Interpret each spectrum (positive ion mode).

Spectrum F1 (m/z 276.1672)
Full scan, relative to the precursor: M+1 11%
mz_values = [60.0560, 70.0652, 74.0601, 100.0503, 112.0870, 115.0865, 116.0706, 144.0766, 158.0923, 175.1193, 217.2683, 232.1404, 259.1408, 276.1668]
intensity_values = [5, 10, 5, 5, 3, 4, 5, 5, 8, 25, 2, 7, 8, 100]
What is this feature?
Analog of Valylarginine (CC(C)C(N)C(=O)NC(CCCN=C(N)N)C(=O)O); mass difference +1.9793, +O -CH2. That gives C10H21N5O4 ([M+H]+). The scaffold is a hypothesis. RT = 577 s Energy setting: 30.
Fragment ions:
  m/z 70.0652 C4H8N+
  m/z 74.0601 C3H8NO+
  m/z 112.0870 C5H10N3+
  m/z 115.0865 C5H11N2O+
  m/z 116.0706 C5H10NO2+
  m/z 144.0766 C5H10N3O2+
  m/z 158.0923 C6H12N3O2+
  m/z 175.1193 C6H15N4O2+
  m/z 259.1408 C10H19N4O4+ loss of NH3
  m/z 276.1668 precursor

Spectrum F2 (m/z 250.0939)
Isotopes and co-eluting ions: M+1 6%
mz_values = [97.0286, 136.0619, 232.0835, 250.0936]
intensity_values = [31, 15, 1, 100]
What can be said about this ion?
Ion formula C10H12N5O3+; adduct and structure open. May be an in-source fragment. RT = 579 s Energy setting: 30.
Fragment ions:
  m/z 97.0286 C5H5O2+
  m/z 136.0619 C5H6N5+
  m/z 250.0936 precursor

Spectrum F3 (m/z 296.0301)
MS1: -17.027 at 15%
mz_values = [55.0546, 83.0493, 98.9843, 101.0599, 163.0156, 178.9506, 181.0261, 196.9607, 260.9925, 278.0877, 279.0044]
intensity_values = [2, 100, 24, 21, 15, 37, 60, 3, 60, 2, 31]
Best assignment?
Ion C5H16NO9P2+, likely [M+NH4]+ of C5H12O9P2; structure open. RT = 579 s Energy setting: 30.
Fragment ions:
  m/z 83.0493 C5H7O+
  m/z 98.9843 H4O4P+
  m/z 101.0599 C5H9O2+
  m/z 178.9506 H5O7P2+
  m/z 260.9925 C5H11O8P2+ loss of H2O + NH3
Candidates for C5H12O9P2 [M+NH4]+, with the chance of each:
  3-Methyl-1,2,3,4-tetrahydroxybutane-1,3-cyclic bisphosphate, CC1(CO)OP(=O)(O)OP(=O)(O)OCC1O: 0.42
  O=P(O)(O)OP(=O)(O)OCC1OCCC1O: 0.23
  none of these: 0.35

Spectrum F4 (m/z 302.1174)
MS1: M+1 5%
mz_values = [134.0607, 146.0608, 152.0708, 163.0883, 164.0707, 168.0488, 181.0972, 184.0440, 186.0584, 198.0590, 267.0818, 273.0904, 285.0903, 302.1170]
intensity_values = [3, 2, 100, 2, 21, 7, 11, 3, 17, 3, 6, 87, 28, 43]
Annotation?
Ion C12H20N3O4S+, likely [M+H]+ of C12H19N3O4S; structure open. Class: Pyridines and derivatives. RT = 582 s Energy setting: 30.
Fragment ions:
  m/z 152.0708 C8H10NO2+
  m/z 164.0707 C9H10NO2+
  m/z 168.0488 C8H10NOS+
  m/z 181.0972 C9H13N2O2+
  m/z 186.0584 C8H12NO2S+
  m/z 273.0904 C11H17N2O4S+ loss of CH3N
  m/z 285.0903 C12H17N2O4S+ loss of NH3
  m/z 302.1170 precursor

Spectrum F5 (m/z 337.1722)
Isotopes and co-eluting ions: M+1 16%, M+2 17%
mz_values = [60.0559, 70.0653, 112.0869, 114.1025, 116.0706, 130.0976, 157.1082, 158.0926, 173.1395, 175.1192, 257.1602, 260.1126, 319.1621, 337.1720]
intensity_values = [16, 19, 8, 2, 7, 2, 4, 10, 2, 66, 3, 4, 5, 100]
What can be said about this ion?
Ion C12H25N4O7+, likely [M+H]+ of C12H24N4O7; structure open. Class: Carboxylic acids and derivatives. RT = 584 s Energy setting: 30.
Fragment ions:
  m/z 70.0653 C4H8N+
  m/z 112.0869 C5H10N3+
  m/z 116.0706 C5H10NO2+
  m/z 157.1082 C6H13N4O+
  m/z 158.0926 C6H12N3O2+
  m/z 175.1192 C6H15N4O2+
  m/z 260.1126 C11H18NO6+ loss of CH7N3O
  m/z 319.1621 C12H23N4O6+ loss of H2O
  m/z 337.1720 precursor
Candidates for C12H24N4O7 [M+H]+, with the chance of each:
  N2-Fructopyranosylarginine, N=C(N)NCCCC(NCC1(O)OCC(O)C(O)C1O)C(=O)O: 0.07
  N=C(N)N(CCCC(N)C(=O)O)CC1(O)OCC(O)C(O)C1O: 0.03
  none of these: 0.90

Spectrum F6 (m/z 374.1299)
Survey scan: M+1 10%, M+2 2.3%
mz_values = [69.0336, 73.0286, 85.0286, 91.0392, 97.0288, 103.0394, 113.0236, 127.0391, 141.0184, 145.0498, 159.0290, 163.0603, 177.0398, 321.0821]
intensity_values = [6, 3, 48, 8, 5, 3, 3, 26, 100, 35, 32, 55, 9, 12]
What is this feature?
Ion C12H24NO12+, likely [M+NH4]+ of C12H20O12; structure open. Class: Organooxygen compounds. RT = 585 s Energy setting: 30.
Fragment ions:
  m/z 69.0336 C4H5O+
  m/z 85.0286 C4H5O2+
  m/z 91.0392 C3H7O3+
  m/z 97.0288 C5H5O2+
  m/z 127.0391 C6H7O3+
  m/z 141.0184 C6H5O4+
  m/z 145.0498 C6H9O4+
  m/z 159.0290 C6H7O5+
  m/z 163.0603 C6H11O5+
  m/z 177.0398 C6H9O6+
  m/z 321.0821 C12H17O10+ loss of 2 H2O + NH3

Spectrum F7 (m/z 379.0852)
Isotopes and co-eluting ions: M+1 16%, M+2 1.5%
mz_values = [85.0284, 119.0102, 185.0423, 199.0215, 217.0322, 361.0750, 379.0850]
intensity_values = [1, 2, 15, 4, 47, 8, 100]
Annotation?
Ion C12H20NaO12+, likely [M+Na]+ of C12H20O12; structure open. RT = 585 s Energy setting: 30.
Fragment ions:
  m/z 185.0423 C6H10NaO5+
  m/z 199.0215 C6H8NaO6+
  m/z 217.0322 C6H10NaO7+
  m/z 361.0750 C12H18NaO11+ loss of H2O
  m/z 379.0850 precursor

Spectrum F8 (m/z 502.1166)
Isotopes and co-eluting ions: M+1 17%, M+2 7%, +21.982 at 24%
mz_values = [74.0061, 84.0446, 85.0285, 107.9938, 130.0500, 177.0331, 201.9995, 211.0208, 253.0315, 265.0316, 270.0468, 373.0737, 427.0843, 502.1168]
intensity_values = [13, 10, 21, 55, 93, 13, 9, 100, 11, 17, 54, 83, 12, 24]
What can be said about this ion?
Ion C16H28N3O11S2+, likely [M+H]+ of C16H27N3O11S2; structure open. Class: Carboxylic acids and derivatives. RT = 586 s Energy setting: 30.
Fragment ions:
  m/z 74.0061 C2H4NS+
  m/z 84.0446 C4H6NO+
  m/z 85.0285 C4H5O2+
  m/z 130.0500 C5H8NO3+
  m/z 201.9995 C7H8NO2S2+
  m/z 373.0737 C11H21N2O8S2+
  m/z 427.0843 C14H23N2O9S2+ loss of C2H5NO2
  m/z 502.1168 precursor
Candidates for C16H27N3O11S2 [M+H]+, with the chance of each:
  NC(CCC(=O)NC(CSSC1OC(CO)C(O)C(O)C1O)C(=O)NCC(=O)O)C(=O)O (in silico): 0.22
  none of these: 0.78

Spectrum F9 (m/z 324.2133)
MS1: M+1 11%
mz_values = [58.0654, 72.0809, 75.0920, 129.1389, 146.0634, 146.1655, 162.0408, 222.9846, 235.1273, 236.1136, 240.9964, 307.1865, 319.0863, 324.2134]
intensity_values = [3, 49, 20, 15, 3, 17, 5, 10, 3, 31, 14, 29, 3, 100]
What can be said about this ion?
Ion formula probably C13H30N3O6+. RT = 588 s Energy setting: 30.
Fragment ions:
  m/z 58.0654 C3H8N+
  m/z 72.0809 C4H10N+
  m/z 75.0920 C3H11N2+
  m/z 129.1389 C7H17N2+
  m/z 146.1655 C7H20N3+
  m/z 162.0408 C5H8NO5+
  m/z 236.1136 C9H18NO6+ loss of C4H12N2
  m/z 307.1865 C13H27N2O6+ loss of NH3
  m/z 324.2134 precursor

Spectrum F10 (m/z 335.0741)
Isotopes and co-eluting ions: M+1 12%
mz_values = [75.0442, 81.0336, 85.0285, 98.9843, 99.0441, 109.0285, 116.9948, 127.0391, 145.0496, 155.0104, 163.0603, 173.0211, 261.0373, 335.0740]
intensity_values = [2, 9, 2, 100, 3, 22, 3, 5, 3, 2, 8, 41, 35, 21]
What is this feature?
Ion C9H20O11P+, likely [M+H]+ of C9H19O11P; structure open. Class: Glycerophospholipids. RT = 590 s Energy setting: 30.
Fragment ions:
  m/z 81.0336 C5H5O+
  m/z 98.9843 H4O4P+
  m/z 109.0285 C6H5O2+
  m/z 127.0391 C6H7O3+
  m/z 163.0603 C6H11O5+
  m/z 173.0211 C3H10O6P+
  m/z 261.0373 C6H14O9P+ loss of C3H6O2
  m/z 335.0740 precursor
Candidates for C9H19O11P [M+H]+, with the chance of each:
  Glycerylphosphoinositol, O=P(O)(OCC(O)CO)OC1C(O)C(O)C(O)C(O)C1O: 0.39
  O=P(O)(OCC(O)CO)OC1OC(CO)C(O)C(O)C1O: 0.04
  O=P(O)(OC(CO)CO)OC1C(O)C(O)C(O)C(O)C1O (in silico): 0.03
  none of these: 0.54

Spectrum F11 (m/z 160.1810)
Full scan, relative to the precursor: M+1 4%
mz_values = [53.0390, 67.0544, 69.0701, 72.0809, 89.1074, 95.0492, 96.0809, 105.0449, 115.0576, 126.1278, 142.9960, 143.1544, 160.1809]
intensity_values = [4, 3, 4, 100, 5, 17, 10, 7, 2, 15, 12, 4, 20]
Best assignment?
Ion formula C8H22N3+; adduct and structure open. Class: Organonitrogen compounds. RT = 597 s Energy setting: 30.
Fragment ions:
  m/z 53.0390 C4H5+
  m/z 72.0809 C4H10N+ loss of C4H12N2
  m/z 89.1074 C4H13N2+ loss of C4H9N
  m/z 160.1809 precursor

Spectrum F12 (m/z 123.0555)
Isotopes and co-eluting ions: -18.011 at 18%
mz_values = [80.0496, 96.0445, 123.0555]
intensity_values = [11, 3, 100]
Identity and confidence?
Nicotinamide, NC(=O)c1cccnc1; C6H6N2O, [M+H]+. No standard was run. Class: Pyridines and derivatives. RT = 607 s Energy setting: 30.
Fragment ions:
  m/z 80.0496 C5H6N+ loss of HNCO
  m/z 96.0445 C5H6NO+ loss of HCN
  m/z 123.0555 precursor
Candidates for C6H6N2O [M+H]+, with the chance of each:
  Nicotinamide, NC(=O)c1cccnc1: 0.91
  none of these: 0.09

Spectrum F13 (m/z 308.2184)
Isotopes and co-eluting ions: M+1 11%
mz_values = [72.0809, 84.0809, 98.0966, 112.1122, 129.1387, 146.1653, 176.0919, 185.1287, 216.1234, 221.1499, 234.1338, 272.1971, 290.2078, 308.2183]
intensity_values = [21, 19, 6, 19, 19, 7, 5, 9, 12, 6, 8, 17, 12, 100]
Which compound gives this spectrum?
Ion C13H30N3O5+, likely [M+H]+ of C13H29N3O5; structure open. Class: Organooxygen compounds. RT = 614 s Energy setting: 30.
Fragment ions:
  m/z 72.0809 C4H10N+
  m/z 84.0809 C5H10N+
  m/z 98.0966 C6H12N+
  m/z 112.1122 C7H14N+
  m/z 129.1387 C7H17N2+
  m/z 146.1653 C7H20N3+
  m/z 176.0919 C7H14NO4+
  m/z 216.1234 C10H18NO4+ loss of C3H12N2O
  m/z 221.1499 C9H21N2O4+ loss of C4H9NO
  m/z 234.1338 C10H20NO5+ loss of C3H10N2
  m/z 272.1971 C13H26N3O3+ loss of 2 H2O
  m/z 290.2078 C13H28N3O4+ loss of H2O
  m/z 308.2183 precursor

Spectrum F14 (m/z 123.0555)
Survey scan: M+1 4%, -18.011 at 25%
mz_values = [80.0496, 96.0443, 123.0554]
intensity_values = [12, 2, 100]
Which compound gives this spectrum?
Nicotinamide, NC(=O)c1cccnc1; C6H6N2O, [M+H]+. No standard was run. Class: Pyridines and derivatives. RT = 674 s Energy setting: 30.
Fragment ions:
  m/z 80.0496 C5H6N+ loss of HNCO
  m/z 96.0443 C5H6NO+ loss of HCN
  m/z 123.0554 precursor
Candidates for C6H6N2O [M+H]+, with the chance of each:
  Nicotinamide, NC(=O)c1cccnc1: 0.91
  none of these: 0.09

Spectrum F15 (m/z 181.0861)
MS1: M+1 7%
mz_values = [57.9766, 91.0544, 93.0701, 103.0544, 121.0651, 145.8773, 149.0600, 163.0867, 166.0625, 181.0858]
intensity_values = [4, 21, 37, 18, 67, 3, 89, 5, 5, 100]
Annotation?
Ion formula C10H13O3+; adduct and structure open. RT = 694 s Energy setting: 30.
Fragment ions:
  m/z 91.0544 C7H7+ loss of C3H6O3
  m/z 93.0701 C7H9+ loss of C3H4O3
  m/z 103.0544 C8H7+ loss of C2H6O3
  m/z 121.0651 C8H9O+ loss of C2H4O2
  m/z 149.0600 C9H9O2+ loss of CH4O
  m/z 181.0858 precursor
Candidates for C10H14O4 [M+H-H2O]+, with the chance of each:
  1-(4-hydroxy-3,5-dimethoxyphenyl)ethanol, COc1cc(C(C)O)cc(OC)c1O: 0.18
  4-(2-hydroxyethyl)-2,6-dimethoxyphenol, COc1cc(CCO)cc(OC)c1O: 0.04
  none of these: 0.78

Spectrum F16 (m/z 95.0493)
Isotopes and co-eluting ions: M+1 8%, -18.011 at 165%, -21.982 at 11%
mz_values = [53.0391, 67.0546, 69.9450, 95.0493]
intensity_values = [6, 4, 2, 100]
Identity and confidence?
Ion formula C6H7O+; adduct and structure open. May be an in-source fragment. RT = 705 s Energy setting: 30.
Fragment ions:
  m/z 53.0391 C4H5+ loss of C2H2O
  m/z 67.0546 C5H7+ loss of CO
  m/z 95.0493 precursor

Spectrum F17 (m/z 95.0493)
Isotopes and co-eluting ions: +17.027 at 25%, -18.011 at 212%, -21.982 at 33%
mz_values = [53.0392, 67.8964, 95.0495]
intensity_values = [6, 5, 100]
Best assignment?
Ion formula C6H7O+; adduct and structure open. RT = 754 s Energy setting: 30.
Fragment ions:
  m/z 53.0392 C4H5+ loss of C2H2O
  m/z 95.0495 precursor

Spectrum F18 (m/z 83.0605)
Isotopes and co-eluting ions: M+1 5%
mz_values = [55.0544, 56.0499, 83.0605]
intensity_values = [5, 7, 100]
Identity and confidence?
Ion C4H7N2+, likely [M+H]+ of C4H6N2; structure open. RT = 807 s Energy setting: 30.
Fragment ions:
  m/z 56.0499 C3H6N+ loss of HCN
  m/z 83.0605 precursor
Candidates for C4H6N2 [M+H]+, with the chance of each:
  Fomepizole, Cc1cn[nH]c1: 0.10
  4-methylimidazole, Cc1cnc[nH]1: 0.05
  N-methylpyrazole, Cn1cccn1: 0.04
  5-methyl-1H-pyrazole, Cc1ccn[nH]1: 0.03
  1-Methylimidazole, Cn1ccnc1: 0.03
  none of these: 0.75

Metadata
Organism or sample type: Arabidopsis thaliana
Acquired on: Thermo Q Exactive HF hybrid Orbitrap
Run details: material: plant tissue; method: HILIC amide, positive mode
Dataset: Arabidopsis Nit1 knockout metabolomics
